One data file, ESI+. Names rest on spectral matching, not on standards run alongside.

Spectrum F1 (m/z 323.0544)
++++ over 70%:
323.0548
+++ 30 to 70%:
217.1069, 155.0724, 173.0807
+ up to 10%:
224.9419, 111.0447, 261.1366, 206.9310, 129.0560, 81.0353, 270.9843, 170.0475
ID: No annotation. It comes off at 127 s.

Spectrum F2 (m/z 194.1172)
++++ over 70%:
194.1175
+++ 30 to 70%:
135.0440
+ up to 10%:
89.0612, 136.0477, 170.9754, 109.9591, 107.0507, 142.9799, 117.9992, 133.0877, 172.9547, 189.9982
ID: Composition C11H16NO2+; not identified further. It comes off at 129 s.
Annotated peaks: 194.1175 = precursor; 135.0440 = C8H7O2+ loss of C3H9N

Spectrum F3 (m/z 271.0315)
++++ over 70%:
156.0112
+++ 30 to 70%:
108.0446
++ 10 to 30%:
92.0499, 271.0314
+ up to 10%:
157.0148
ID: sulfamethizole, C9H10N4O2S2, [M+H]+, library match (level 2). SMILES Cc1nnc(NS(=O)(=O)c2ccc(N)cc2)s1. Class: Benzenoids > Benzene and substituted derivatives. It comes off at 134 s.
Annotated peaks: 271.0314 = precursor; 156.0112 = C6H6NO2S+; 108.0446 = C6H6NO+; 92.0499 = C6H6N+

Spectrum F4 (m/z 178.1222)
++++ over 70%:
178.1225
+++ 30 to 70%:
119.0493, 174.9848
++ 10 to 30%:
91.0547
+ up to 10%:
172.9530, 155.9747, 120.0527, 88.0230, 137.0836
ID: Composition C11H16NO+; not identified further. It comes off at 135 s.
Annotated peaks: 178.1225 = precursor; 119.0493 = C8H7O+ loss of C3H9N; 91.0547 = C7H7+ loss of C4H9NO

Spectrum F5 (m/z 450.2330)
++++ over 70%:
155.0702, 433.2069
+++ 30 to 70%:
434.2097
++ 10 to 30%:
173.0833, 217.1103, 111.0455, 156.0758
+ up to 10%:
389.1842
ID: Composition C20H36NO10+; not identified further. Likely class: Carboxylic acids and derivatives. It comes off at 137 s.
Annotated peaks: 433.2069 = C20H33O10+ loss of NH3; 389.1842 = C18H29O9+ loss of C2H7NO; 217.1103 = C13H15NO2+•; 173.0833 = C11H11NO+•; 155.0702 = C8H11O3+; 111.0455 = C6H7O2+

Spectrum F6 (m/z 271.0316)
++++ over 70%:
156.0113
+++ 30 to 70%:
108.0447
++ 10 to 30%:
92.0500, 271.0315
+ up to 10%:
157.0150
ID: [M+H]+, C9H10N4O2S2, Cc1nnc(NS(=O)(=O)c2ccc(N)cc2)s1, sulfamethizole [level 2]. Compound class: Benzenoids > Benzene and substituted derivatives. It comes off at 140 s.
Annotated peaks: 271.0315 = precursor; 156.0113 = C6H6NO2S+; 108.0447 = C6H6NO+; 92.0500 = C6H6N+

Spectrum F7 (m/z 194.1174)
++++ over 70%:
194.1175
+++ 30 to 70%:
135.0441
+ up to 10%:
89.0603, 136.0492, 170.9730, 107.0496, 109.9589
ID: Composition C11H16NO2+; not identified further. It comes off at 140 s.
Annotated peaks: 194.1175 = precursor; 135.0441 = C8H7O2+ loss of C3H9N; 107.0496 = C7H7O+ loss of C4H9NO

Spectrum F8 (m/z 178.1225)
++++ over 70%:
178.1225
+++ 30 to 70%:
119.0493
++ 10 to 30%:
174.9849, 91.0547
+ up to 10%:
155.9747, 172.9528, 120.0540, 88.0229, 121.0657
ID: Composition C11H16NO+; not identified further. It comes off at 140 s.
Annotated peaks: 178.1225 = precursor; 121.0657 = C8H9O+ loss of C3H7N; 119.0493 = C8H7O+ loss of C3H9N; 91.0547 = C7H7+ loss of C4H9NO

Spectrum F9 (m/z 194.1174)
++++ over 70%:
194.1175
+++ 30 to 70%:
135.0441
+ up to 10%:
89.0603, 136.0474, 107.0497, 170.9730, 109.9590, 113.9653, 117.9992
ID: Composition C11H16NO2+; not identified further. It comes off at 146 s.
Annotated peaks: 194.1175 = precursor; 135.0441 = C8H7O2+ loss of C3H9N; 107.0497 = C7H7O+ loss of C4H9NO

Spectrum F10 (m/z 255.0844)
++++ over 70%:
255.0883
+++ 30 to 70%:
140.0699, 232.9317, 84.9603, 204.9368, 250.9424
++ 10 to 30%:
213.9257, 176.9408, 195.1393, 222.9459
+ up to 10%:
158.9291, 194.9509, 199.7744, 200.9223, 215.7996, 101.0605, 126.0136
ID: Unknown. It comes off at 147 s.

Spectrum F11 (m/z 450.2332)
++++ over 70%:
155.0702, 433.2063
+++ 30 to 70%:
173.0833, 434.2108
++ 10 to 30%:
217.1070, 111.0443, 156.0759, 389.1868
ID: Composition C20H36NO10+; not identified further. Likely class: Carboxylic acids and derivatives. It comes off at 149 s.
Annotated peaks: 433.2063 = C20H33O10+ loss of NH3; 217.1070 = C10H17O5+; 173.0833 = C11H11NO+•; 155.0702 = C8H11O3+; 111.0443 = C6H7O2+

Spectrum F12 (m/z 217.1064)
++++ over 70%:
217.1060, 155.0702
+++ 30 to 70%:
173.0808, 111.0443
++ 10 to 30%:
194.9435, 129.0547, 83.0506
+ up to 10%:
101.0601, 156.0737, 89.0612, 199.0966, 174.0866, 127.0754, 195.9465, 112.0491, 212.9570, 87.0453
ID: No annotation. It comes off at 150 s.

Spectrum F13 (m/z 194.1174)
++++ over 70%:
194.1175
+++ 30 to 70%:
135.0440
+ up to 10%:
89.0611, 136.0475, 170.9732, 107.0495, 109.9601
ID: Composition C11H16NO2+; not identified further. It comes off at 151 s.
Annotated peaks: 194.1175 = precursor; 135.0440 = C8H7O2+ loss of C3H9N; 107.0495 = C7H7O+ loss of C4H9NO

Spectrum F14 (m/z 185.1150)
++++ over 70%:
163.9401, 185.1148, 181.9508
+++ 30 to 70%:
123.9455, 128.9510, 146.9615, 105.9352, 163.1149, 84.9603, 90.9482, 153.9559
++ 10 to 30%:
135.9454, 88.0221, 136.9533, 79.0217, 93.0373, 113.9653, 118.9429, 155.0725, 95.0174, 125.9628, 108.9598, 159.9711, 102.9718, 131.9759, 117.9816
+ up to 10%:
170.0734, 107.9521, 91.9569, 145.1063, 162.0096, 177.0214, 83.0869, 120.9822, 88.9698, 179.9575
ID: No confident match or formula. It comes off at 155 s.

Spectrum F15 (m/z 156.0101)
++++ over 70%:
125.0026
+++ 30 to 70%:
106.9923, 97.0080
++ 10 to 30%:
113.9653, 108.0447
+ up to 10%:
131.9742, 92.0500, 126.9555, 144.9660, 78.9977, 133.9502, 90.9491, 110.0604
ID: Unknown. It comes off at 156 s.

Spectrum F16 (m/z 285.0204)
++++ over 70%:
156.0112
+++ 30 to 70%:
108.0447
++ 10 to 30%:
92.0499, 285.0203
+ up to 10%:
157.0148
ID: [M+H]+ of Sulfachloropyridazine (C10H9ClN4O2S); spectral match. Nc1ccc(S(=O)(=O)Nc2ccc(Cl)nn2)cc1 Alternative with the same formula: Sulfaclozine (Nc1ccc(S(=O)(=O)Nc2cncc(Cl)n2)cc1). Class: Benzenoids > Benzene and substituted derivatives. It comes off at 157 s.
Annotated peaks: 285.0203 = precursor; 156.0112 = C6H6NO2S+; 108.0447 = C6H6NO+; 92.0499 = C6H6N+

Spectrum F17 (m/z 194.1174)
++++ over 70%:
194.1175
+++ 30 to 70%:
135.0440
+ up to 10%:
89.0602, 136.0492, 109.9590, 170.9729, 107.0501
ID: Composition C11H16NO2+; not identified further. It comes off at 157 s.
Annotated peaks: 194.1175 = precursor; 135.0440 = C8H7O2+ loss of C3H9N; 107.0501 = C7H7O+ loss of C4H9NO

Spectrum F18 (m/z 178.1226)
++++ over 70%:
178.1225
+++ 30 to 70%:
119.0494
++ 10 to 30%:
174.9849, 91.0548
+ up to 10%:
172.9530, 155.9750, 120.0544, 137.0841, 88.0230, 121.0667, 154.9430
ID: Composition C11H16NO+; not identified further. It comes off at 157 s.
Annotated peaks: 178.1225 = precursor; 119.0494 = C8H7O+ loss of C3H9N; 91.0548 = C7H7+ loss of C4H9NO

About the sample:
Mass spectrometer: Q Exactive
Study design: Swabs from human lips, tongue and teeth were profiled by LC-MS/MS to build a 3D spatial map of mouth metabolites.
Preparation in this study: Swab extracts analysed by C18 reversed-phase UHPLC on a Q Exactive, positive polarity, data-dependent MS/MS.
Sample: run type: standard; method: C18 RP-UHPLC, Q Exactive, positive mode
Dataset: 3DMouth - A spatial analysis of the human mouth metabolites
Tags: Human, Swab, Mouth, Teeth
Repository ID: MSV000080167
